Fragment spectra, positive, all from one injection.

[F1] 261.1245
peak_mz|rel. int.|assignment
261.1267|1000|precursor
136.0758|833|C8H10NO+ tyrosine immonium
70.0661|671|C4H8N+ pyrrolinium (proline/pyrrolidine immonium)
98.0608|161|C5H8NO+
155.0818|94|C7H11N2O2+
107.0498|66|C7H7O+ hydroxybenzyl
233.1292|43|C13H17N2O2+
182.8016|41|
154.0736|40|
55.9037|36|
Result: Neutral formula C14H16N2O3 ([M+H]+); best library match cyclo(tyrosyl-prolyl), SMILES O=C1C(Cc2ccc(O)cc2)N=C(O)C2CCCN12. Class: Carboxylic acids and derivatives. tR 8.4 min.

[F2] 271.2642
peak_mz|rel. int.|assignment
271.2632|1000|precursor
57.0710|531|C4H9+
103.0759|383|C5H11O2+
71.0865|332|C5H11+
117.0915|201|C6H13O2+
69.0709|186|C5H9+
83.0863|179|C6H11+
85.1020|143|C6H13+
97.1018|134|C7H13+
55.0554|88|C4H7+
Result: Likely formula C17H34O2 ([M+H]+, ion C17H35O2+). Likely class: Fatty Acyls. tR 8.4 min.
Possible structures for C17H34O2 [M+H]+ (probability): Methyl hexadecanoate, CCCCCCCCCCCCCCCC(=O)OC (0.38); not listed (0.62)

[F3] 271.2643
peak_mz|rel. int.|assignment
271.2631|1000|precursor
57.0709|580|C4H9+
103.0759|384|C5H11O2+
71.0865|314|C5H11+
69.0709|221|C5H9+
117.0914|202|C6H13O2+
85.1019|201|C6H13+
83.0863|191|C6H11+
97.1018|132|C7H13+
55.0553|109|C4H7+
Result: Likely formula C17H34O2 ([M+H]+, ion C17H35O2+). Likely class: Fatty Acyls. tR 8.5 min.
Possible structures for C17H34O2 [M+H]+ (probability): Methyl hexadecanoate, CCCCCCCCCCCCCCCC(=O)OC (0.38); not listed (0.62)

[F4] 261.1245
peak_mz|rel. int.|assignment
261.1263|1000|precursor
136.0759|755|C8H10NO+ tyrosine immonium
70.0660|752|C4H8N+ pyrrolinium (proline/pyrrolidine immonium)
237.9088|94|
155.0817|90|C7H11N2O2+
98.0609|89|C5H8NO+
233.1283|84|
107.0498|69|C7H7O+ hydroxybenzyl
113.0790|46|
Result: [M+H]+ of cyclo(tyrosyl-prolyl) (C14H16N2O3); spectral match. O=C1C(Cc2ccc(O)cc2)N=C(O)C2CCCN12. (Carboxylic acids and derivatives). tR 8.3 min.

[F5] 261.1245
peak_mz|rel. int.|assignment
261.1279|1000|precursor
136.0758|772|C8H10NO+ tyrosine immonium
70.0661|622|C4H8N+ pyrrolinium (proline/pyrrolidine immonium)
107.0501|197|C7H7O+ hydroxybenzyl
98.0611|84|C5H8NO+
155.0824|73|C7H11N2O2+
237.9104|72|
233.1310|68|
241.9705|50|
143.1316|46|
Result: [M+H]+ of cyclo(tyrosyl-prolyl) (C14H16N2O3); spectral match. O=C1C(Cc2ccc(O)cc2)N=C(O)C2CCCN12. (Organic acids and derivatives / Carboxylic acids and derivatives). tR 8.4 min.

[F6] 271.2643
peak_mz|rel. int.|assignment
271.2632|1000|precursor
57.0710|460|C4H9+
103.0760|366|C5H11O2+
71.0865|316|C5H11+
117.0914|223|C6H13O2+
83.0864|202|C6H11+
69.0709|175|C5H9+
85.1020|151|C6H13+
97.1019|124|C7H13+
55.0553|93|C4H7+
Result: Likely formula C17H34O2 ([M+H]+, ion C17H35O2+). Likely class: Fatty Acyls. tR 8.5 min.
Possible structures for C17H34O2 [M+H]+ (probability): Methyl hexadecanoate, CCCCCCCCCCCCCCCC(=O)OC (0.38); not listed (0.62)

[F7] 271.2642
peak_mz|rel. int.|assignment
271.2631|1000|precursor
57.0710|507|C4H9+
103.0760|403|C5H11O2+
71.0865|305|C5H11+
69.0708|210|C5H9+
117.0915|195|C6H13O2+
83.0864|184|C6H11+
85.1020|164|C6H13+
97.1019|114|C7H13+
81.0707|96|C6H9+
Result: Likely formula C17H34O2 ([M+H]+, ion C17H35O2+). Likely class: Fatty Acyls. tR 8.4 min.
Possible structures for C17H34O2 [M+H]+ (probability): Methyl hexadecanoate, CCCCCCCCCCCCCCCC(=O)OC (0.38); not listed (0.62)

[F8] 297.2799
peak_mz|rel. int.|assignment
135.1167|1000|C10H15+
83.0865|964|C6H11+
97.1018|890|C7H13+
95.0863|861|C7H11+
69.0708|817|C5H9+
57.0710|754|C4H9+
247.2432|683|C18H31+
121.1018|653|C9H13+
283.0315|619|
109.1021|559|C8H13+
Result: The ion is C19H37O2+. Likely class: Fatty Acyls. tR 8.4 min.

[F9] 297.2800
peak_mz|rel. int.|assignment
135.1169|1000|C10H15+
97.1020|869|C7H13+
95.0860|730|C7H11+
121.1018|699|C9H13+
247.2411|670|
83.0863|664|C6H11+
69.0709|621|C5H9+
57.0709|617|C4H9+
149.1328|616|C11H17+
81.0708|469|C6H9+
Result: The ion is C19H37O2+. Likely class: Fatty Acyls. tR 8.5 min.

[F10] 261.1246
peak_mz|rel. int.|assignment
261.1283|1000|
136.0756|666|C8H10NO+ tyrosine immonium
70.0661|444|C4H8N+ pyrrolinium (proline/pyrrolidine immonium)
155.0818|169|C7H11N2O2+
237.9075|83|
107.0499|80|C7H7O+ hydroxybenzyl
233.1295|59|C13H17N2O2+
98.0613|57|C5H8NO+
172.0188|48|
97.0094|41|
Result: [M+H]+, C14H16N2O3, c1cc(CC2N=C(O)C3CCCN3C2=O)ccc1O, cyclo(tyrosyl-prolyl) [level 2]. Compound class: Organic acids and derivatives > Carboxylic acids and derivatives. tR 8.5 min.

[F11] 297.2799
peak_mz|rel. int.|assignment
83.0864|1000|C6H11+
121.1011|826|C9H13+
247.2423|785|
97.1017|781|C7H13+
57.0709|651|C4H9+
135.1171|590|C10H15+
71.0865|538|C5H11+
149.1330|513|C11H17+
69.0709|501|C5H9+
81.0707|478|C6H9+
Result: The ion is C19H37O2+. Likely class: Fatty Acyls. tR 8.4 min.

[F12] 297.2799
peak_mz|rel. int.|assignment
135.1167|1000|C10H15+
97.1018|979|C7H13+
247.2418|957|
121.1018|935|C9H13+
69.0708|929|C5H9+
57.0709|900|C4H9+
83.0862|874|C6H11+
95.0863|754|C7H11+
81.0707|736|C6H9+
149.1328|693|C11H17+
Result: The ion is C19H37O2+. Likely class: Fatty Acyls. tR 8.4 min.

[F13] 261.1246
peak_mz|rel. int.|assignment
261.1259|1000|precursor
136.0757|724|C8H10NO+
70.0661|692|C4H8N+
107.0497|170|C7H7O+
155.0816|158|C7H11N2O2+
237.9084|86|
98.0606|54|C5H8NO+
203.8385|45|
250.9926|40|
175.8509|39|
Result: [M+H]+ of C14H16N2O3: cyclo(tyrosyl-prolyl), O=C1NC(Cc2ccc(O)cc2)C(=O)N2CCCC12, or an isomer much like it. Likely class: Carboxylic acids and derivatives. tR 8.3 min.
Possible structures for C14H16N2O3 [M+H]+ (probability): cyclo(tyrosyl-prolyl), O=C1NC(Cc2ccc(O)cc2)C(=O)N2CCCC12 (0.97); not listed (0.03)

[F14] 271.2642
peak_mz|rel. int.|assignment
271.2632|1000|precursor
57.0710|503|C4H9+
103.0759|371|C5H11O2+
71.0865|314|C5H11+
117.0915|225|C6H13O2+
83.0864|204|C6H11+
69.0709|194|C5H9+
85.1020|153|C6H13+
97.1019|133|C7H13+
55.0553|115|C4H7+
Result: Likely formula C17H34O2 ([M+H]+, ion C17H35O2+). Likely class: Fatty Acyls. tR 8.4 min.
Possible structures for C17H34O2 [M+H]+ (probability): Methyl hexadecanoate, CCCCCCCCCCCCCCCC(=O)OC (0.38); not listed (0.62)

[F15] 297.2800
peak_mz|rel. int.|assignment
69.0707|1000|C5H9+
121.1017|973|C9H13+
247.2425|928|C18H31+
135.1171|908|C10H15+
83.0863|899|C6H11+
97.1016|812|C7H13+
57.0709|743|C4H9+
95.0862|642|C7H11+
149.1327|623|C11H17+
71.0865|587|C5H11+
Result: The ion is C19H37O2+. Likely class: Fatty Acyls. tR 8.3 min.

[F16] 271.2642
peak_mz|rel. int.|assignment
271.2632|1000|precursor
57.0710|511|C4H9+
103.0760|347|C5H11O2+
71.0865|275|C5H11+
117.0915|211|C6H13O2+
69.0708|191|C5H9+
83.0864|184|C6H11+
85.1020|149|C6H13+
55.0553|109|C4H7+
97.1018|103|C7H13+
Result: Likely formula C17H34O2 ([M+H]+, ion C17H35O2+). Likely class: Fatty Acyls. tR 8.5 min.
Possible structures for C17H34O2 [M+H]+ (probability): Methyl hexadecanoate, CCCCCCCCCCCCCCCC(=O)OC (0.38); not listed (0.62)

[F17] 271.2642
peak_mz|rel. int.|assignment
271.2631|1000|precursor
57.0710|499|C4H9+
103.0759|389|C5H11O2+
71.0865|290|C5H11+
117.0914|246|C6H13O2+
83.0863|210|C6H11+
69.0709|198|C5H9+
85.1019|151|C6H13+
97.1018|128|C7H13+
55.0553|101|C4H7+
Result: Likely formula C17H34O2 ([M+H]+, ion C17H35O2+). Likely class: Fatty Acyls. tR 8.3 min.
Possible structures for C17H34O2 [M+H]+ (probability): Methyl hexadecanoate, CCCCCCCCCCCCCCCC(=O)OC (0.38); not listed (0.62)

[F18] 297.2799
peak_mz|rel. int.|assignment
69.0708|1000|C5H9+
135.1169|985|C10H15+
83.0866|920|C6H11+
247.2434|913|C18H31+
97.1020|828|C7H13+
57.0710|812|C4H9+
95.0862|795|C7H11+
81.0708|733|C6H9+
121.1016|725|C9H13+
149.1327|720|C11H17+
Result: The ion is C19H37O2+. Likely class: Fatty Acyls. tR 8.4 min.

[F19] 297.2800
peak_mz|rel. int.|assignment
83.0862|1000|C6H11+
97.1018|909|C7H13+
247.2421|857|
149.1329|854|C11H17+
135.1170|833|C10H15+
81.0709|786|C6H9+
121.1016|735|C9H13+
69.0708|726|C5H9+
283.0311|691|
95.0864|691|C7H11+
Result: The ion is C19H37O2+. Likely class: Fatty Acyls. tR 8.5 min.

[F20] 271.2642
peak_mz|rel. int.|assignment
271.2633|1000|precursor
57.0710|564|C4H9+
103.0760|394|C5H11O2+
71.0865|301|C5H11+
117.0914|234|C6H13O2+
69.0709|199|C5H9+
83.0864|192|C6H11+
85.1020|148|C6H13+
97.1018|123|C7H13+
55.0553|117|C4H7+
Result: Likely formula C17H34O2 ([M+H]+, ion C17H35O2+). Likely class: Fatty Acyls. tR 8.4 min.
Possible structures for C17H34O2 [M+H]+ (probability): Methyl hexadecanoate, CCCCCCCCCCCCCCCC(=O)OC (0.38); not listed (0.62)

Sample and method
Source: Streptomyces coelicolor
Instrument: Diones UltiMate 3000
Preparation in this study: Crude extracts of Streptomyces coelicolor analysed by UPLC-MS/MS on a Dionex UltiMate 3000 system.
Title: Streptomyces data August 2019
MassIVE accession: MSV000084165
